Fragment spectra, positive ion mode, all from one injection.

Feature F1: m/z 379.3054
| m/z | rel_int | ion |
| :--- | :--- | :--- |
| 57.0704 | 21.4 | C4H9+ |
| 71.0858 | 26.3 | C5H11+ |
| 73.0650 | 4.9 | C4H9O+ |
| 83.0856 | 3.5 |  |
| 85.1012 | 25.3 | C6H13+ |
| 89.0597 | 100.0 | C4H9O2+ |
| 133.0858 | 35.3 |  |
| 177.1120 | 5.5 | C8H17O4+ |
| 239.1486 | 5.0 | C10H23O6+ loss of C10H20 |
| 264.2681 | 5.1 |  |
Assignment: Composition C20H43O6+; not identified further. Class: Organooxygen compounds. Retention time: 5.7 min.

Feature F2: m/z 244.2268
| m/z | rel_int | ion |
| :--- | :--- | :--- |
| 57.0703 | 9.7 | C4H9+ loss of C10H21NO2 |
| 62.0604 | 100.0 | C2H8NO+ loss of C12H22O |
| 71.0858 | 6.2 | C5H11+ loss of C9H19NO2 |
| 85.1012 | 3.6 |  |
| 95.0855 | 5.6 | C7H11+ loss of C7H19NO2 |
| 109.1011 | 3.3 | C8H13+ loss of C6H17NO2 |
| 226.2164 | 4.3 | C14H28NO+ loss of H2O |
| 227.2005 | 14.1 | C14H27O2+ loss of NH3 |
| 244.2269 | 10.3 | C14H30NO2+ precursor |
Assignment: N-lauroylethanolamine, C14H29NO2, [M+H]+, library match (level 2). SMILES CCCCCCCCCCCC(=O)NCCO Chain isomers are possible. Belongs to Organic nitrogen compounds > Organonitrogen compounds. Retention time: 5.7 min.

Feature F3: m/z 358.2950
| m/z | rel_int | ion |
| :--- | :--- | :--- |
| 81.0702 | 19.4 | C6H9+ |
| 83.0858 | 8.6 | C6H11+ |
| 88.0757 | 85.7 | C4H10NO+ |
| 95.0855 | 27.1 | C7H11+ |
| 99.0440 | 10.1 | C5H7O2+ |
| 106.0863 | 100.0 | C4H12NO2+ |
| 109.1011 | 27.1 | C8H13+ |
| 240.2319 | 42.7 | C15H30NO+ loss of C5H10O3 |
| 268.2638 | 24.9 | C17H34NO+ loss of C3H6O3 |
| 358.2950 | 35.9 | C20H40NO4+ precursor |
Assignment: Composition C20H40NO4+; not identified further. Class: Fatty Acyls. Retention time: 5.7 min.

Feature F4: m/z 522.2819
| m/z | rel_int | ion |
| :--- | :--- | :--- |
| 67.0546 | 15.0 | C5H7+ |
| 69.0702 | 13.5 | C5H9+ |
| 81.0700 | 20.5 | C6H9+ |
| 83.0856 | 11.1 | C6H11+ |
| 88.0394 | 6.2 | C3H6NO2+ |
| 93.0698 | 6.1 | C7H9+ |
| 95.0855 | 17.0 | C7H11+ |
| 109.1012 | 9.8 | C8H13+ |
| 337.2734 | 100.0 | C21H37O3+ loss of C3H8NO6P |
| 338.2767 | 11.5 |  |
Assignment: Composition C24H45NO9P+; not identified further. Retention time: 5.8 min.

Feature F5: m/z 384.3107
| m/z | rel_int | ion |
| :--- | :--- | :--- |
| 67.0546 | 8.3 | C5H7+ |
| 70.0655 | 10.9 | C4H8N+ |
| 81.0701 | 7.2 | C6H9+ |
| 88.0758 | 74.1 | C4H10NO+ |
| 91.0542 | 7.1 | C7H7+ |
| 93.0700 | 7.1 | C7H9+ |
| 106.0863 | 100.0 | C4H12NO2+ |
| 366.3004 | 61.9 | C22H40NO3+ loss of H2O |
| 367.3038 | 8.0 |  |
| 384.3113 | 20.9 | C22H42NO4+ precursor |
Assignment: Composition C22H42NO4+; not identified further. Class: Fatty Acyls. Retention time: 5.8 min.

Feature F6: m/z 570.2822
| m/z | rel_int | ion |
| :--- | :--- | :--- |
| 67.0546 | 32.8 |  |
| 79.0544 | 29.6 |  |
| 81.0700 | 23.4 |  |
| 91.0543 | 31.1 | C7H7+ |
| 93.0699 | 32.2 | C7H9+ |
| 95.0855 | 18.8 | C7H11+ |
| 105.0699 | 20.6 | C8H9+ |
| 119.0855 | 18.0 | C9H11+ |
| 131.0855 | 15.4 | C10H11+ |
| 385.2737 | 100.0 | C25H37O3+ loss of C3H8NO6P |
Assignment: Level 3: C28H44NO9P | [M+H]+ | LPS 22:6 or isomer. Class: lysophosphatidylserine. Retention time: 5.8 min.

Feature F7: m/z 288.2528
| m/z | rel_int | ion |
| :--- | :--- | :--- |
| 57.0704 | 3.4 | C4H9+ |
| 70.0655 | 10.5 | C4H8N+ |
| 88.0758 | 59.6 | C4H10NO+ |
| 106.0863 | 100.0 | C4H12NO2+ loss of C12H22O |
| 227.2006 | 24.3 | C14H27O2+ loss of C2H7NO |
| 288.2530 | 12.7 | C16H34NO3+ precursor |
Assignment: [M+H]+ of Lauryl diethanolamide (C16H33NO3); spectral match. CCCCCCCCCCCC(=O)N(CCO)CCO The spectrum does not place double bonds or branches. Class: Lipids and lipid-like molecules > Fatty Acyls. Retention time: 5.8 min.

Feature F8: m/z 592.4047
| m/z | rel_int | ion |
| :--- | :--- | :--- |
| 85.1012 | 35.6 | C6H13+ |
| 87.0441 | 17.1 | C4H7O2+ |
| 89.0597 | 100.0 | C4H9O2+ |
| 121.0647 | 21.0 | C8H9O+ |
| 133.0859 | 58.9 |  |
| 147.0806 | 13.3 | C10H11O+ |
| 165.0911 | 11.7 | C10H13O2+ |
| 177.1121 | 18.2 | C8H17O4+ |
| 205.1588 | 22.5 | C14H21O+ |
| 249.1846 | 26.5 | C16H25O2+ |
Assignment: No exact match. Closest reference: Nonoxynol-9, CCCCCCCCCc1ccc(OCCOCCOCCOCCOCCOCCOCCOCCOCCO)cc1 ([M+NH4]+ 634.4525), shifted by -42.0470 (-C3H6). Likely C30H54O10, observed as [M+NH4]+. The scaffold is a hypothesis. Retention time: 6.0 min.

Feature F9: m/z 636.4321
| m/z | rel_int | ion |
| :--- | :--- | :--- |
| 85.1013 | 34.4 | C6H13+ |
| 87.0441 | 23.4 | C4H7O2+ |
| 89.0598 | 100.0 | C4H9O2+ |
| 121.0647 | 17.7 | C8H9O+ |
| 133.0859 | 58.7 |  |
| 147.0803 | 14.4 | C10H11O+ |
| 165.0910 | 10.6 | C10H13O2+ |
| 177.1117 | 14.9 | C8H17O4+ |
| 205.1591 | 22.6 |  |
| 249.1852 | 28.3 | C16H25O2+ |
Assignment: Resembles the [M+NH4]+ spectrum of Nonoxynol-9 (CCCCCCCCCc1ccc(OCCOCCOCCOCCOCCOCCOCCOCCOCCO)cc1, m/z 634.4525); the precursor differs by +O -CH2. Likely C32H58O11, observed as [M+NH4]+. The formula is firmer than the structure. Retention time: 6.0 min.

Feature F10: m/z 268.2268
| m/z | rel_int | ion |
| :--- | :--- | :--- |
| 57.0704 | 12.5 | C4H9+ |
| 71.0858 | 9.0 | C5H11+ loss of C11H19NO2 |
| 81.0700 | 6.1 | C6H9+ loss of C10H21NO2 |
| 83.0856 | 3.6 |  |
| 85.1013 | 6.5 | C6H13+ loss of C10H17NO2 |
| 86.0601 | 100.0 | C4H8NO+ loss of C12H22O |
| 95.0854 | 11.7 | C7H11+ loss of C9H19NO2 |
| 109.1011 | 6.1 | C8H13+ loss of C8H17NO2 |
| 209.1897 | 5.2 | C14H25O+ loss of C2H5NO |
| 268.2289 | 5.3 | C16H30NO2+ precursor |
Assignment: Composition C16H30NO2+; not identified further. Retention time: 6.0 min.

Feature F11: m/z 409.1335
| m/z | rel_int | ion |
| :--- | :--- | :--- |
| 57.0705 | 14.1 | C4H9+ |
| 69.0338 | 100.0 | C4H5O+ |
| 71.0859 | 13.4 | C5H11+ |
| 83.0493 | 17.2 | C5H7O+ |
| 85.0285 | 12.5 | C4H5O2+ |
| 89.0598 | 35.4 | C4H9O2+ |
| 111.0439 | 14.1 | C6H7O2+ |
| 129.0548 | 28.3 | C6H9O3+ |
| 133.0859 | 14.9 |  |
| 347.1883 | 12.5 |  |
Assignment: Level 4: C16H25O12+. Retention time: 6.1 min.

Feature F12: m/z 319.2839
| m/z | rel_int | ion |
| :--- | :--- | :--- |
| 57.0704 | 32.3 | C4H9+ |
| 71.0859 | 25.6 | C5H11+ |
| 85.1013 | 17.1 | C6H13+ |
| 89.0598 | 100.0 |  |
| 107.0703 | 4.1 | C4H11O3+ |
| 133.0859 | 16.0 |  |
| 151.0965 | 19.5 | C6H15O4+ loss of C12H24 |
Assignment: Composition C18H39O4+; not identified further. Class: Organooxygen compounds. Retention time: 6.1 min.

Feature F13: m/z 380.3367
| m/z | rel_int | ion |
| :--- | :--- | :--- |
| 57.0704 | 24.7 | C4H9+ |
| 71.0858 | 23.3 | C5H11+ |
| 85.1012 | 17.2 | C6H13+ |
| 89.0597 | 100.0 |  |
| 107.0702 | 5.5 | C4H11O3+ |
| 133.0858 | 34.7 |  |
| 151.0964 | 4.5 | C6H15O4+ |
| 177.1120 | 7.5 |  |
| 195.1226 | 25.0 | C8H19O5+ loss of C12H27N |
| 363.3104 | 18.5 | C20H43O5+ loss of NH3 |
Assignment: 3,6,9,12-Tetraoxatetracosan-1-ol, CCCCCCCCCCCCOCCOCCOCCOCCO or a close isomer (C20H42O5, [M+NH4]+). Class: Organooxygen compounds. Retention time: 6.2 min.
Candidates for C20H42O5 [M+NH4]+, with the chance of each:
  3,6,9,12-Tetraoxatetracosan-1-ol, CCCCCCCCCCCCOCCOCCOCCOCCO, p=0.40
  2-[2-[2-[2-(5-methylundecoxy)ethoxy]ethoxy]ethoxy]ethanol, CCCCCCC(C)CCCCOCCOCCOCCOCCO, p=0.05
  something else, p=0.55

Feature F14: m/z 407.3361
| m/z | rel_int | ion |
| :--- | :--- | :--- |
| 57.0704 | 31.5 | C4H9+ |
| 71.0858 | 26.4 | C5H11+ |
| 73.0650 | 4.6 | C4H9O+ |
| 85.1012 | 19.3 | C6H13+ |
| 89.0597 | 100.0 |  |
| 133.0858 | 35.6 |  |
| 177.1121 | 4.9 |  |
| 239.1488 | 4.9 | C10H23O6+ loss of C12H24 |
Assignment: Composition C22H47O6+; not identified further. Class: Organooxygen compounds. Retention time: 6.2 min.

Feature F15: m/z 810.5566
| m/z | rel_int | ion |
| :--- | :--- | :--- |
| 71.0858 | 6.1 | C5H11+ |
| 85.1013 | 3.9 |  |
| 87.0441 | 36.1 | C4H7O2+ |
| 89.0597 | 100.0 | C4H9O2+ |
| 130.0860 | 3.4 |  |
| 131.0702 | 10.2 | C6H11O3+ |
| 133.0858 | 58.3 |  |
| 175.0966 | 6.9 | C8H15O4+ |
| 177.1120 | 16.2 | C8H17O4+ |
Assignment: C41H80NO14+; most likely C41H76O14 as [M+NH4]+. No structure assigned. Class: Phenol ethers. Retention time: 6.3 min.
Candidates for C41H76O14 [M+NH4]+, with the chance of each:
  CCCCCCCCCc1ccc(OCCOCCOCCOCCOCCOCCOCCOCCOCCOCCOCCOCCOCCO)cc1, p=0.44
  CCCCCC(C)(CC)c1ccc(OCCOCCOCCOCCOCCOCCOCCOCCOCCOCCOCCOCCOCCO)cc1, p=0.04
  CCCCCCC(C)(C)c1ccc(OCCOCCOCCOCCOCCOCCOCCOCCOCCOCCOCCOCCOCCO)cc1, p=0.04
  CCC(C)CCC(CC)c1ccc(OCCOCCOCCOCCOCCOCCOCCOCCOCCOCCOCCOCCOCCO)cc1, p=0.03
  something else, p=0.45

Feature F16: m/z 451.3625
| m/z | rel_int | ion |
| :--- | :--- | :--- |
| 57.0704 | 28.2 | C4H9+ |
| 71.0858 | 26.0 | C5H11+ |
| 73.0650 | 5.7 | C4H9O+ |
| 85.1012 | 17.6 | C6H13+ |
| 89.0597 | 100.0 |  |
| 97.1012 | 3.0 | C7H13+ |
| 133.0858 | 36.5 |  |
| 177.1121 | 6.6 |  |
Assignment: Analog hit: Laureth-5 | CCCCCCCCCCCCOCCOCCOCCOCCOCCO | [M+H]+ | delta +44.0262 | +C2H4O. That gives C24H50O7 ([M+H]+). Retention time: 6.4 min.

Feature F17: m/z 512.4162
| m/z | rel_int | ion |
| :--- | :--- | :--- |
| 57.0703 | 26.5 | C4H9+ |
| 71.0858 | 25.0 | C5H11+ |
| 73.0650 | 6.6 | C4H9O+ |
| 85.1013 | 18.6 | C6H13+ |
| 89.0597 | 100.0 | C4H9O2+ |
| 117.0909 | 4.3 | C6H13O2+ |
| 133.0858 | 47.9 |  |
| 177.1120 | 13.2 | C8H17O4+ |
| 257.2473 | 5.3 | C16H33O2+ |
| 495.3886 | 4.9 | C26H55O8+ loss of NH3 |
Assignment: Composition C26H58NO8+; not identified further. Class: Organooxygen compounds. Retention time: 6.4 min.

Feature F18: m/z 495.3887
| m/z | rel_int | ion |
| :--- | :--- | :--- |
| 57.0704 | 29.6 | C4H9+ |
| 71.0858 | 27.4 | C5H11+ |
| 73.0650 | 6.5 | C4H9O+ |
| 85.1013 | 19.6 | C6H13+ |
| 87.0441 | 3.5 |  |
| 89.0597 | 100.0 | C4H9O2+ |
| 97.1012 | 3.0 |  |
| 117.0909 | 3.4 |  |
| 133.0858 | 36.1 |  |
| 177.1121 | 7.4 | C8H17O4+ |
Assignment: Composition C26H55O8+; not identified further. Class: Organooxygen compounds. Retention time: 6.4 min.

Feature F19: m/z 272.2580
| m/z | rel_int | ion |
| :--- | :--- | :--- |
| 57.0704 | 13.3 | C4H9+ |
| 62.0605 | 100.0 | C2H8NO+ |
| 71.0858 | 7.3 | C5H11+ |
| 81.0700 | 4.4 | C6H9+ loss of C10H25NO2 |
| 85.1013 | 4.6 | C6H13+ loss of C10H21NO2 |
| 90.0913 | 6.8 | C4H12NO+ loss of C12H22O |
| 95.0855 | 7.3 | C7H11+ loss of C9H23NO2 |
| 240.2321 | 21.1 | C15H30NO+ loss of CH4O |
| 255.2315 | 11.6 | C16H31O2+ loss of NH3 |
| 272.2580 | 13.8 | C16H34NO2+ precursor |
Assignment: Fragments are those of a N-acylethanolamine. Mass fits NAE 14:0, C16H33NO2, as [M+H]+. Retention time: 6.5 min.

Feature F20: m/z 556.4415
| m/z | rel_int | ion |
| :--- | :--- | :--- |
| 57.0703 | 27.6 | C4H9+ |
| 71.0858 | 24.5 | C5H11+ |
| 73.0650 | 7.5 | C4H9O+ |
| 85.1013 | 17.9 | C6H13+ |
| 87.0441 | 4.7 | C4H7O2+ |
| 89.0597 | 100.0 | C4H9O2+ |
| 117.0910 | 5.4 | C6H13O2+ |
| 133.0858 | 46.9 |  |
| 177.1120 | 14.2 | C8H17O4+ |
| 257.2473 | 4.5 | C16H33O2+ |
Assignment: Composition C28H62NO9+; not identified further. Retention time: 6.5 min.

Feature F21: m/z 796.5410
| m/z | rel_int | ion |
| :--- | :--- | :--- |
| 57.0703 | 21.4 | C4H9+ |
| 71.0858 | 36.9 | C5H11+ |
| 87.0441 | 29.6 | C4H7O2+ |
| 89.0597 | 100.0 | C4H9O2+ |
| 121.0647 | 11.9 | C8H9O+ |
| 131.0701 | 10.0 | C6H11O3+ |
| 133.0858 | 59.6 |  |
| 177.1120 | 13.7 | C8H17O4+ |
| 233.1897 | 20.0 | C16H25O+ |
| 277.2156 | 21.1 | C18H29O2+ |
Assignment: C40H78NO14+; most likely C40H74O14 as [M+NH4]+. No structure assigned. Class: Benzene and substituted derivatives. Retention time: 6.5 min.
Candidates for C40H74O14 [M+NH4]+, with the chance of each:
  Triton X-100.13, CC(C)(C)CC(C)(C)c1ccc(OCCOCCOCCOCCOCCOCCOCCOCCOCCOCCOCCOCCOCCO)cc1, p=0.48
  CCCCCCCCc1ccc(OCCOCCOCCOCCOCCOCCOCCOCCOCCOCCOCCOCCOCCO)cc1, p=0.15
  something else, p=0.37

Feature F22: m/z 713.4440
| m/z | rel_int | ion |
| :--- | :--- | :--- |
| 57.0704 | 5.3 | C4H9+ |
| 71.0858 | 5.8 | C5H11+ |
| 87.0441 | 10.9 | C4H7O2+ |
| 89.0597 | 32.5 | C4H9O2+ |
| 121.0649 | 6.0 | C8H9O+ |
| 133.0855 | 15.6 |  |
| 171.0631 | 5.3 | C6H12NaO4+ |
| 177.1121 | 6.0 | C8H17O4+ |
| 199.0942 | 5.0 | C8H16NaO4+ |
| 713.4443 | 100.0 | C36H66NaO12+ precursor |
Assignment: C36H66NaO12+; most likely C36H66O12 as [M+Na]+. No structure assigned. Retention time: 6.5 min.
Candidates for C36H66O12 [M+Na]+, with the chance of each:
  CCCCCCCCc1ccc(OCCOCCOCCOCCOCCOCCOCCOCCOCCOCCOCCO)cc1, p=0.28
  Octoxynol-11, CC(C)(C)CC(C)(C)c1ccc(OCCOCCOCCOCCOCCOCCOCCOCCOCCOCCOCCO)cc1, p=0.21
  something else, p=0.51

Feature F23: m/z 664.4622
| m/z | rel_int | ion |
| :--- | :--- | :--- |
| 57.0703 | 24.5 | C4H9+ |
| 71.0858 | 35.2 | C5H11+ |
| 85.1012 | 6.4 | C6H13+ |
| 87.0441 | 15.1 | C4H7O2+ |
| 89.0597 | 100.0 | C4H9O2+ |
| 121.0648 | 8.6 | C8H9O+ |
| 133.0858 | 52.3 |  |
| 177.1121 | 14.8 | C8H17O4+ |
| 233.1899 | 13.2 |  |
| 277.2157 | 14.3 | C18H29O2+ |
Assignment: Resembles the [M+NH4]+ spectrum of Nonoxynol-9 (CCCCCCCCCc1ccc(OCCOCCOCCOCCOCCOCCOCCOCCOCCO)cc1, m/z 634.4525); the precursor differs by +CH2O. Ion C34H66NO11+, neutral C34H62O11. Treat the relationship as a lead only. Retention time: 6.6 min.

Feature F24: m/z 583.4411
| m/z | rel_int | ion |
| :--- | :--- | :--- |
| 57.0704 | 27.0 | C4H9+ |
| 71.0858 | 24.5 | C5H11+ |
| 73.0650 | 7.5 | C4H9O+ |
| 85.1012 | 16.9 | C6H13+ |
| 87.0441 | 6.5 | C4H7O2+ |
| 89.0597 | 100.0 | C4H9O2+ |
| 97.1012 | 3.1 |  |
| 117.0909 | 5.6 | C6H13O2+ |
| 133.0858 | 38.9 |  |
| 177.1120 | 8.2 | C8H17O4+ |
Assignment: Polidocanol, CCCCCCCCCCCCOCCOCCOCCOCCOCCOCCOCCOCCOCCO or a close isomer (C30H62O10, [M+H]+). Class: Organooxygen compounds. Retention time: 6.6 min.
Candidates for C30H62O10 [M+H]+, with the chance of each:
  Polidocanol, CCCCCCCCCCCCOCCOCCOCCOCCOCCOCCOCCOCCOCCO, p=0.43
  something else, p=0.57

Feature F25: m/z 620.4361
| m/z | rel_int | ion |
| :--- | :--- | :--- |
| 57.0703 | 24.5 | C4H9+ |
| 71.0858 | 40.4 | C5H11+ |
| 87.0441 | 16.2 | C4H7O2+ |
| 89.0597 | 100.0 | C4H9O2+ |
| 121.0647 | 16.9 | C8H9O+ |
| 133.0858 | 60.7 |  |
| 165.0909 | 10.8 | C10H13O2+ |
| 177.1121 | 16.1 | C8H17O4+ |
| 233.1898 | 20.2 | C16H25O+ |
| 277.2156 | 25.4 | C18H29O2+ |
Assignment: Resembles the [M+NH4]+ spectrum of Nonoxynol-9 (CCCCCCCCCc1ccc(OCCOCCOCCOCCOCCOCCOCCOCCOCCO)cc1, m/z 634.4525); the precursor differs by -CH2. So [M+NH4]+ of C32H58O10. Likely change: one CH2 fewer (demethylated form or lower homolog). Retention time: 6.6 min.

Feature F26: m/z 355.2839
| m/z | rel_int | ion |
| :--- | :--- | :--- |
| 57.0704 | 56.0 | C4H9+ |
| 69.0702 | 87.5 | C5H9+ |
| 71.0858 | 54.6 | C5H11+ |
| 81.0700 | 62.9 | C6H9+ |
| 83.0856 | 100.0 | C6H11+ |
| 95.0855 | 84.2 | C7H11+ |
| 97.1012 | 97.5 | C7H13+ |
| 109.1012 | 55.1 | C8H13+ |
| 111.1168 | 42.9 | C8H15+ |
| 355.2838 | 47.7 | C21H39O4+ precursor |
Assignment: Composition C21H39O4+; not identified further. Retention time: 6.6 min.

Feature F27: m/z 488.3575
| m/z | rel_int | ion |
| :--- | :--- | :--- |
| 57.0704 | 28.6 | C4H9+ |
| 71.0858 | 48.5 | C5H11+ |
| 89.0598 | 100.0 |  |
| 121.0648 | 45.4 | C8H9O+ |
| 133.0858 | 59.3 |  |
| 165.0910 | 32.8 | C10H13O2+ |
| 233.1898 | 19.8 | C16H25O+ |
| 277.2158 | 27.3 |  |
| 359.2063 | 28.1 | C18H31O7+ loss of C8H19N |
| 471.3315 | 13.4 | C26H47O7+ loss of NH3 |
Assignment: Composition C26H50NO7+; not identified further. Class: Benzene and substituted derivatives. Retention time: 6.6 min.

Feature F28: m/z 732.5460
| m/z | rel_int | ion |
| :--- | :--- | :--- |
| 57.0703 | 24.0 | C4H9+ |
| 71.0858 | 22.8 | C5H11+ |
| 73.0650 | 8.7 | C4H9O+ |
| 85.1012 | 16.7 | C6H13+ |
| 87.0440 | 10.5 | C4H7O2+ |
| 89.0597 | 100.0 | C4H9O2+ |
| 97.1011 | 4.1 | C7H13+ |
| 117.0909 | 8.3 | C6H13O2+ |
| 133.0858 | 45.7 |  |
| 177.1120 | 13.1 | C8H17O4+ |
Assignment: C36H78NO13+; most likely C36H74O13 as [M+NH4]+. No structure assigned. Class: Organooxygen compounds. Retention time: 6.6 min.
Candidates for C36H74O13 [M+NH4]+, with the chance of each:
  CCCCCCCCCCCCOCCOCCOCCOCCOCCOCCOCCOCCOCCOCCOCCOCCO, p=0.46
  something else, p=0.54

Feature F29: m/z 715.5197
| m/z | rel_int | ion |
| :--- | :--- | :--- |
| 57.0703 | 28.0 | C4H9+ |
| 71.0858 | 24.7 | C5H11+ |
| 73.0651 | 9.5 | C4H9O+ |
| 85.1013 | 17.8 | C6H13+ |
| 87.0441 | 12.6 | C4H7O2+ |
| 89.0597 | 100.0 | C4H9O2+ |
| 97.1012 | 3.1 |  |
| 117.0909 | 7.9 | C6H13O2+ |
| 133.0858 | 40.6 |  |
| 177.1121 | 9.1 | C8H17O4+ |
Assignment: Composition C36H75O13+; not identified further. Class: Organooxygen compounds. Retention time: 6.6 min.

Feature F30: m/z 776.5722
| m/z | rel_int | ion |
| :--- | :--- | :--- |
| 57.0704 | 26.0 | C4H9+ |
| 71.0858 | 23.0 | C5H11+ |
| 73.0650 | 9.7 | C4H9O+ |
| 85.1013 | 16.4 | C6H13+ |
| 87.0441 | 12.2 | C4H7O2+ |
| 89.0597 | 100.0 | C4H9O2+ |
| 97.1012 | 3.9 |  |
| 117.0909 | 8.9 | C6H13O2+ |
| 133.0859 | 43.9 |  |
| 177.1121 | 12.3 | C8H17O4+ |
Assignment: C38H82NO14+; most likely C38H78O14 as [M+NH4]+. No structure assigned. Class: Organooxygen compounds. Retention time: 6.7 min.
Candidates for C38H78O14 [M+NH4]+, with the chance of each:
  CCCCCCCCCCCCOCCOCCOCCOCCOCCOCCOCCOCCOCCOCCOCCOCCOCCO, p=0.47
  something else, p=0.53

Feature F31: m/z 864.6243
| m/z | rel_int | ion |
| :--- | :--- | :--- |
| 57.0703 | 25.4 | C4H9+ |
| 71.0858 | 23.5 | C5H11+ |
| 73.0650 | 10.7 | C4H9O+ |
| 85.1013 | 16.2 | C6H13+ |
| 87.0441 | 16.1 | C4H7O2+ |
| 89.0597 | 100.0 | C4H9O2+ |
| 117.0910 | 10.6 | C6H13O2+ |
| 131.0702 | 4.1 | C6H11O3+ |
| 133.0858 | 46.9 |  |
| 177.1120 | 13.2 | C8H17O4+ |
Assignment: C42H90NO16+; most likely C42H86O16 as [M+NH4]+. No structure assigned. Class: Organooxygen compounds. Retention time: 6.7 min.
Candidates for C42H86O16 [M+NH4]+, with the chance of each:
  CCCCCCCCCCCCOCCOCCOCCOCCOCCOCCOCCOCCOCCOCCOCCOCCOCCOCCOCCO, p=0.30
  something else, p=0.70

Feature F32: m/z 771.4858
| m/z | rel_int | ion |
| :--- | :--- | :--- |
| 87.0441 | 21.3 | C4H7O2+ |
| 89.0597 | 89.2 | C4H9O2+ |
| 93.0699 | 21.0 | C7H9+ |
| 121.0648 | 100.0 | C8H9O+ |
| 133.0858 | 48.6 |  |
| 147.0804 | 10.0 | C10H11O+ |
| 165.0910 | 37.4 | C10H13O2+ |
| 177.1121 | 12.8 | C8H17O4+ |
| 209.1170 | 9.3 | C12H17O3+ |
| 771.4862 | 60.1 | C39H72NaO13+ precursor |
Assignment: C39H72NaO13+; most likely C39H72O13 as [M+Na]+. No structure assigned. Retention time: 6.7 min.
Candidates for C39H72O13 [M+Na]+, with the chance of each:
  CCCCCCCCCc1ccc(OCCOCCOCCOCCOCCOCCOCCOCCOCCOCCOCCOCCO)cc1, p=0.17
  CCCCCCCCCOCCOCCOCCOCCOCCOCCOCCOCCOCCOCCOCCOCCOc1ccccc1 (in silico), p=0.07
  CCCCC(CCCC)c1ccc(OCCOCCOCCOCCOCCOCCOCCOCCOCCOCCOCCOCCO)cc1, p=0.03
  something else, p=0.73

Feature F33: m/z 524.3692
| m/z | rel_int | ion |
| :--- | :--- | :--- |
| 60.0812 | 5.6 | C3H10N+ |
| 86.0965 | 20.7 | C5H12N+ |
| 104.1069 | 87.9 | C5H14NO+ |
| 124.9997 | 7.4 | C2H6O4P+ |
| 184.0732 | 100.0 | C5H15NO4P+ |
| 506.3597 | 4.6 | C26H53NO6P+ loss of H2O |
| 524.3708 | 9.7 | C26H55NO7P+ precursor |
Assignment: Level 3: LPC 18:0 | C26H54NO7P | [M+H]+. Retention time: 6.9 min.

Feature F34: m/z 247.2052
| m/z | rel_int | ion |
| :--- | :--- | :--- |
| 57.0703 | 16.8 | C4H9+ loss of C13H18O |
| 71.0858 | 24.5 | C5H11+ loss of C12H16O |
| 91.0543 | 27.6 | C7H7+ loss of C10H20O |
| 105.0699 | 12.6 | C8H9+ loss of C9H18O |
| 107.0855 | 16.0 | C8H11+ loss of C9H16O |
| 135.0804 | 17.2 | C9H11O+ loss of C8H16 |
| 135.1167 | 13.9 | C10H15+ loss of C7H12O |
| 150.0676 | 12.7 |  |
| 163.1116 | 12.6 | C11H15O+ loss of C6H12 |
| 247.2055 | 100.0 | C17H27O+ precursor |
Assignment: Composition C17H27O+; not identified further. Retention time: 6.9 min.

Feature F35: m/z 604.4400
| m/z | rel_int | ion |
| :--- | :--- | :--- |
| 71.0859 | 41.4 | C5H11+ |
| 85.1013 | 28.4 | C6H13+ |
| 87.0441 | 44.4 | C4H7O2+ |
| 89.0597 | 100.0 |  |
| 103.0389 | 45.7 | C4H7O3+ |
| 121.0649 | 23.0 | C8H9O+ |
| 133.0859 | 62.4 |  |
| 165.0910 | 18.9 | C10H13O2+ |
| 247.2054 | 17.6 | C17H27O+ |
| 291.2313 | 33.1 | C19H31O2+ |
Assignment: C32H62NO9+; most likely C32H58O9 as [M+NH4]+. No structure assigned. Retention time: 6.9 min.
Candidates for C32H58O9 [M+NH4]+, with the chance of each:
  CCCCCCCCCCc1ccc(OCCOCCOCCOCCOCCOCCOCCOCCO)cc1 (in silico), p=0.14
  something else, p=0.86

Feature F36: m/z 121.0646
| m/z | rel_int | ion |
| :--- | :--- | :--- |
| 53.0391 | 7.7 | C4H5+ loss of C4H4O |
| 55.0183 | 1.7 | C3H3O+ loss of C5H6 |
| 81.0336 | 2.3 | C5H5O+ loss of C3H4 |
| 91.0542 | 25.0 | C7H7+ loss of CH2O |
| 93.0699 | 42.3 | C7H9+ loss of CO |
| 94.0731 | 1.8 |  |
| 95.0491 | 7.9 | C6H7O+ loss of C2H2 |
| 103.0542 | 25.6 | C8H7+ loss of H2O |
| 105.0447 | 2.5 |  |
| 121.0647 | 100.0 | C8H9O+ precursor |
Assignment: Composition C8H9O+; not identified further. May be an in-source fragment of F35. Retention time: 7.0 min.

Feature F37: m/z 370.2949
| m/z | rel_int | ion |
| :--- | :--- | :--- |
| 57.0703 | 29.6 | C4H9+ |
| 71.0858 | 65.9 | C5H11+ |
| 85.1013 | 38.6 | C6H13+ |
| 88.0757 | 23.0 |  |
| 89.0597 | 49.8 |  |
| 106.0863 | 23.8 |  |
| 121.0647 | 100.0 | C8H9O+ |
| 133.0858 | 26.6 |  |
| 165.0910 | 65.9 | C10H13O2+ |
| 227.1278 | 95.8 | C12H19O4+ loss of C9H21N |
Assignment: Composition C21H40NO4+; not identified further. Class: Phenol ethers. Retention time: 7.0 min.

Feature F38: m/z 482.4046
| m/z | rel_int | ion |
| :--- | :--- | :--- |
| 57.0704 | 24.1 | C4H9+ |
| 71.0858 | 27.5 | C5H11+ |
| 73.0651 | 5.3 | C4H9O+ |
| 85.1013 | 18.3 | C6H13+ |
| 89.0598 | 100.0 |  |
| 133.0859 | 46.9 |  |
| 177.1121 | 13.9 |  |
| 262.1505 | 5.9 |  |
| 283.1747 | 9.9 | C12H27O7+ loss of C13H29N |
| 465.3788 | 9.1 | C25H53O7+ loss of NH3 |
Assignment: C25H56NO7+; most likely C25H52O7 as [M+NH4]+. No structure assigned. Class: Organooxygen compounds. Retention time: 7.0 min.
Candidates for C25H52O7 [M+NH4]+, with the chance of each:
  CCCCCCCCCCCCCOCCOCCOCCOCCOCCOCCO, p=0.30
  CC(C)CCCCCCCCCCOCCOCCOCCOCCOCCOCCO, p=0.11
  something else, p=0.59

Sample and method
Sample origin: Mus musculus
Instrument: Q Exactive
Preparation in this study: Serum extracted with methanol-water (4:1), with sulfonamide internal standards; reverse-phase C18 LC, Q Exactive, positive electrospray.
Sample metadata: strain: C57BL/6N; material: serum; health: healthy; method: C18 reverse phase, positive mode, Q Exactive; treatment: control (no sleep deprivation); extract: methanol-water (4:1)
Project: ONR Primary - plasma
